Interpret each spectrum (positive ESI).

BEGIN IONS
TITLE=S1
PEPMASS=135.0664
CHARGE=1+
70.0399 5
79.0305 4
81.0450 4 C4H5N2+ loss of C2H2N2
93.0700 6
94.0399 5 C4H4N3+ loss of C2H3N
107.0606 5
108.0553 9 C5H6N3+ loss of HCN
135.0664 100 C6H7N4+ (precursor)
END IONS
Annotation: Ion formula C6H7N4+; adduct and structure open. Observed at 8.2 min.

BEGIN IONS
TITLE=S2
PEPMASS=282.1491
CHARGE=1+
65.9282 5
79.0549 6 C6H7+
103.0543 28 C8H7+
107.0493 17 C7H7O+
121.0449 6
131.0493 24 C9H7O+
133.0647 12 C9H9O+
134.0187 6
134.0964 48 C9H12N+
282.1486 100 C18H20NO2+ (precursor)
END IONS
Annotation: Best formula C18H19NO2 as [M+H]+; not identified further. Observed at 3.5 min.

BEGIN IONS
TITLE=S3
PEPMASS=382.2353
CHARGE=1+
81.0700 8 C6H9+
109.1011 9 C8H13+
145.1013 10 C11H13+
204.9156 8
210.2216 100 C14H28N+
228.2324 29 C14H30NO+
237.1405 8
287.9580 8
364.2252 15 C17H35NO5P+ loss of H2O
382.2352 16 C17H37NO6P+ (precursor)
END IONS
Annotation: Tentative composition C17H37NO6P+. Observed at 5.2 min.

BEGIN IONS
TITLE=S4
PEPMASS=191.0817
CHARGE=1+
91.0538 3 C7H7+
107.0857 7 C8H11+ loss of C2N2O2
131.0856 6
133.1013 3
145.0653 5
145.0760 5 C9H9N2+ loss of CH2O2
145.1013 3
173.0713 12 C10H9N2O+ loss of H2O
173.1329 4
191.0819 100 C10H11N2O2+ (precursor)
END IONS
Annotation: Ion formula C10H11N2O2+; adduct and structure open. Observed at 2.8 min.

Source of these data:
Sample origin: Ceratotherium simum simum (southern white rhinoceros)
Instrument: Q Exactive
Latitude and longitude as deposited: 32.88 N, 117.23 W
Material: feces
Sex: female
Extract: methanol-water (1:1)
Health: healthy
Setting: zoo
Method: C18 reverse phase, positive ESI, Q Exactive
Title: SD Zoo - Rhino fecal samples 2019
